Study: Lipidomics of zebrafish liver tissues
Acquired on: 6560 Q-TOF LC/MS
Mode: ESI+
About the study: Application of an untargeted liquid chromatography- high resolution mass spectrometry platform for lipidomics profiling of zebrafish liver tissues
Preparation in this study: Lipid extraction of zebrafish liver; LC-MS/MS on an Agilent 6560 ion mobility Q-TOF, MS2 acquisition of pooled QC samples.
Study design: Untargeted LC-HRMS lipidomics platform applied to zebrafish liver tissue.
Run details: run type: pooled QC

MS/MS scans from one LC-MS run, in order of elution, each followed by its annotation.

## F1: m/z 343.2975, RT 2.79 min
++++ 50-100% | 240.2318 [C15H30NO+ loss of C4H9NO2]
++ 5-20% | 100.1108 / 109.0986 / 159.1107 / 241.2401 / 327.1987
+ 0-5% | 235.1724
Annotation?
Ion formula C19H39N2O3+; adduct and structure open. Likely class: Carboxylic acids and derivatives.

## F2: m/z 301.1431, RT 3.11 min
++++ 50-100% | 301.1389 [C16H22NaO4+ precursor]
++ 5-20% | 165.0897 [C10H13O2+ loss of C6H9NaO2] / 185.0797 [C9H13O4+ loss of C7H9Na] / 185.1330 [C14H17+ loss of C2H5NaO4] / 187.1100 [C11H16NaO+ loss of C5H6O3]
+ 0-5% | 242.2383
What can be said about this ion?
Ion formula C16H22NaO4+; adduct and structure open.

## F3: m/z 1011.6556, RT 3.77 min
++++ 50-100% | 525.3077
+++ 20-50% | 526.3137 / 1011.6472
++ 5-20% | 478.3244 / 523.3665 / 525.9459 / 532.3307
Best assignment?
Not annotated.

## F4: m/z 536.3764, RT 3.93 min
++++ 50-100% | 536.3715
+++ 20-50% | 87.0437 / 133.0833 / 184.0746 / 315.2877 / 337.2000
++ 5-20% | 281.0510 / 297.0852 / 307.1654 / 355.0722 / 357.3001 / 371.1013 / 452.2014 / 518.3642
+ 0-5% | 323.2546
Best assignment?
Not annotated.

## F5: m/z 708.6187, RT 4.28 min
++++ 50-100% | 637.5563 [C43H73O3+ loss of H9NO3] / 655.5638 [C43H75O4+ loss of 2 H2O + NH3]
+++ 20-50% | 161.1301 / 284.2681 / 359.2590 [C23H35O3+] / 638.5588 [C43H74O3+•]
++ 5-20% | 201.1599 / 223.1640 / 253.1918 / 287.2351 [C20H31O+] / 399.3181 / 527.4440
Which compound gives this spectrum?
Ion formula C43H82NO6+; adduct and structure open.

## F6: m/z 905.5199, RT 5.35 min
++++ 50-100% | 905.5138 [C47H79NaO13P+ precursor]
+++ 20-50% | 283.0180 [C6H13NaO9P+]
++ 5-20% | 97.0648 [C6H9O+] / 624.5046 / 645.4858 / 646.4891
+ 0-5% | 265.0067 [C6H11NaO8P+] / 492.8216 / 824.0729
Annotation?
Lipid PI 38:6 (C47H79O13P, [M+Na]+); chains and positions are not fixed.

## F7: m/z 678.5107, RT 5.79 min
++++ 50-100% | 184.0731 [C5H15NO4P+]
+++ 20-50% | 86.0948
++ 5-20% | 149.1334 / 185.0750
Annotation?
C36H73NO8P+; most likely C36H72NO8P as [M+H]+. No structure assigned. Likely class: Glycerophospholipids.

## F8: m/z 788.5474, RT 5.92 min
++++ 50-100% | 184.0745 [C12H10NO+] / 647.5031
+++ 20-50% | 711.2388
++ 5-20% | 105.0695 [C8H9+] / 337.2609 / 397.2415 / 430.0823 / 603.5291 / 604.5389 [C35H75NO4P+ loss of C7H4O6] / 605.4518
+ 0-5% | 605.4801
Which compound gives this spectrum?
C42H79NO10P+; most likely C42H78NO10P as [M+H]+. No structure assigned. Likely class: Glycerophospholipids.

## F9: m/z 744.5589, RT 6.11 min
++++ 50-100% | 184.0725 [C5H15NO4P+] / 744.5540 [C41H79NO8P+ precursor]
++ 5-20% | 125.0001 [C2H6O4P+]
+ 0-5% | 86.0972 [C5H12N+] / 185.0761 / 221.0815 / 265.1087 / 288.8034 / 355.0721 / 430.0941 / 608.9988 / 652.1497 / 685.4166 / 696.1373
Identity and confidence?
Ion formula C41H79NO8P+; adduct and structure open. Likely class: Glycerophospholipids.

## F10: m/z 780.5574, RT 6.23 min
++++ 50-100% | 780.5491 [C42H80NNaO8P+ precursor]
+++ 20-50% | 184.0743 / 597.4857 / 721.4764 [C39H71NaO8P+ loss of C3H9N]
++ 5-20% | 146.9809 [C2H5NaO4P+] / 575.4987 [C35H68NaO4+] / 722.4808
+ 0-5% | 86.0967 [C5H12N+] / 95.0845 [C7H11+] / 175.1453 / 439.2148 / 466.2338 [C22H38NNaO6P+] / 478.3347 / 575.4144 / 598.4786 / 722.3367
What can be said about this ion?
C42H80NNaO8P+; most likely C42H80NO8P as [M+Na]+. No structure assigned. Likely class: Glycerophospholipids.

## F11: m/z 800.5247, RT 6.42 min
++++ 50-100% | 184.0732 / 659.5012 / 800.5224 [C44H76NNaO8P+ precursor]
+++ 20-50% | 385.2717 / 757.4812 [C42H71NaO8P+ loss of C2H5N]
++ 5-20% | 162.9543 / 185.0746 / 574.3275 / 756.5439
Best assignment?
Ion formula C44H76NNaO8P+; adduct and structure open. Likely class: Glycerophospholipids.

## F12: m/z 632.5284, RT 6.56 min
++++ 50-100% | 313.2757 [C22H35N+•]
+++ 20-50% | 359.2585 [C23H35O3+]
++ 5-20% | 97.1005 [C7H13+] / 165.1297 / 173.1339 / 174.1385 / 175.1101 / 187.1510 / 197.1321 [C15H17+] / 200.1361 / 201.1609 / 202.1649 / 267.2090 [C20H27+] / 285.2207 [C20H29O+] / 313.6974 / 314.2786 / 333.2443 / 339.2852 / 413.3806 / 517.4274 / 615.4980 [C39H67O5+ loss of NH3]
+ 0-5% | 155.0678 / 257.2447 / 305.2081 / 367.3197 [C23H43O3+]
What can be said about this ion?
Ion formula C39H70NO5+; adduct and structure open. Likely class: Glycerolipids.

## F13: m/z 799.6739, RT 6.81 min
++++ 50-100% | 184.0726 [C5H15NO4P+] / 799.6688 [C46H92N2O6P+ precursor]
+ 0-5% | 162.9567 / 185.0748 / 619.5889 / 658.5782 / 781.6465 / 782.6560 / 788.6044 / 790.5268
What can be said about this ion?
SM 41:2;O2, C46H91N2O6P, [M+H]+; sphingomyelin by its class-specific fragments.

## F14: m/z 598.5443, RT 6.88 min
++++ 50-100% | 313.2736 [C19H37O3+] / 325.2742 [C20H37O3+] / 563.5070
+++ 20-50% | 229.2173 [C14H29O2+] / 299.2580 [C18H35O3+] / 311.2572 [C19H35O3+] / 339.2865
++ 5-20% | 135.1199 / 327.2846
+ 0-5% | 564.5096
Which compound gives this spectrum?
Fragments are those of a diacylglycerol. Mass fits DG 33:1, C36H68O5, as [M+NH4]+. Sum composition; the individual chains are not resolved.

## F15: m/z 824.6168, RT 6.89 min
++++ 50-100% | 184.0730 [C5H15NO4P+]
+++ 20-50% | 824.6130 [C47H87NO8P+ precursor]
++ 5-20% | 185.0748 / 765.5367
+ 0-5% | 83.0568 / 85.0293 / 104.1061 / 125.0008 / 492.3414 / 614.5804 / 641.5485 [C42H73O4+ loss of C5H14NO4P] / 683.6097 / 766.4817 / 766.5391 [C43H77NO8P+ loss of C4H10] / 806.6537
Annotation?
C47H87NO8P+; most likely C47H86NO8P as [M+H]+. No structure assigned. Likely class: Glycerophospholipids.

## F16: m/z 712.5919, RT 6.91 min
++++ 50-100% | 367.3203 [C23H43O3+]
++ 5-20% | 71.0841 / 87.0433 [C4H7O2+] / 91.0534 [C7H7+] / 93.0694 [C7H9+] / 117.0692 [C9H9+] / 143.0823 / 147.1137 / 159.1163 [C12H15+] / 183.0996 / 199.1077 / 213.1614 / 223.1437 / 265.1958 [C20H25+] / 269.2243 [C20H29+] / 293.2206 / 311.2347 [C22H31O+] / 368.3224 / 385.2751 [C25H37O3+] / 467.3248 / 677.5566 / 695.5646 [C45H75O5+ loss of NH3]
+ 0-5% | 83.0853 / 95.0831 / 123.1162 / 131.0885 / 135.1172 / 173.1308 / 175.1127 / 177.1644 / 197.1278 / 201.1654 / 223.1690 / 265.2726 / 275.2682 / 330.2491
Annotation?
Ion formula probably C45H78NO5+.

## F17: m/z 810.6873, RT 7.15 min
++++ 50-100% | 630.6184 [C42H80NO2+ loss of C6H12O6] / 810.6844 [C48H92NO8+ precursor]
+++ 20-50% | 264.2673 [C18H34N+] / 618.6191 [C41H80NO2+ loss of C7H12O6]
++ 5-20% | 79.0534 [C6H7+] / 184.0720 / 250.2547 / 265.2499 / 278.9269 / 282.2778 [C18H36NO+] / 289.2528 [C20H33O+] / 384.3795 / 619.6313 / 631.6230 / 632.6495 / 648.6290 [C42H82NO3+ loss of C6H10O5] / 649.6330
+ 0-5% | 371.3741 / 631.1276
Annotation?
Lipid: HexCer 18:1;O2/24:1 (C48H91NO8, [M+H]+).

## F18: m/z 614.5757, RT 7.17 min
++++ 50-100% | 313.2733 [C19H37O3+] / 341.3051 [C21H41O3+] / 579.5336 [C37H71O4+ loss of H2O + NH3]
+++ 20-50% | 342.3079
++ 5-20% | 81.0720 / 155.0690 [C8H11O3+] / 221.1416 / 264.2657 / 314.2756 / 327.2868 [C20H39O3+] / 553.4385 / 580.5359 / 582.1249 / 597.4475
Identity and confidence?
Fragments are those of a diacylglycerol. Mass fits DG 16:0_18:0, C37H72O5, as [M+NH4]+.

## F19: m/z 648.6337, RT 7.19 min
++++ 50-100% | 264.2694 [C18H34N+]
+++ 20-50% | 630.6188 [C42H80NO2+ loss of H2O]
++ 5-20% | 252.2690 [C17H34N+] / 282.2784 [C18H36NO+] / 600.6064 [C41H78NO+ loss of CH4O2] / 601.6055 / 612.6087 [C42H78NO+ loss of 2 H2O]
+ 0-5% | 67.0548 / 224.2370 / 236.2388 / 265.2708 / 278.2856 / 366.3778 / 631.6141
Annotation?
Fragments are those of a ceramide. Mass fits Cer 18:1;O2/24:1, C42H81NO3, as [M+H]+. Double-bond positions are not determined. Co-elutes with F17, which gives this ion as a fragment: possibly formed in the source.

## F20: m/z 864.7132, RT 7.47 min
++++ 50-100% | 545.4545 [C35H61O4+] / 591.4955 [C37H67O5+]
+++ 20-50% | 95.0835 / 149.1324 [C11H17+] / 159.1155 / 551.5029 [C35H67O4+] / 566.4742 [C34H64NO5+] / 569.4528 [C37H61O4+] / 573.4742 [C36H63NO4+•] / 599.4966
++ 5-20% | 91.0527 / 121.1013 [C9H13+] / 175.1447 / 201.1670 / 243.2144 / 245.2274 [C18H29+] / 261.2236 / 327.2498 / 519.4405 [C33H59O4+] / 546.4583 / 549.4885 [C35H65O4+] / 567.4365 [C37H59O4+] / 570.4557 / 578.5190 / 593.5099 [C37H69O5+] / 594.4630 / 598.4863 [C38H64NO4+] / 619.5314 / 682.6379 [C42H84NO5+ loss of C13H10O] / 820.6912 / 847.6884 / 864.7079 [C55H94NO6+ precursor]
+ 0-5% | 335.2520 / 597.4744
What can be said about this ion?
Ion formula C55H94NO6+; adduct and structure open. Likely class: Glycerolipids.
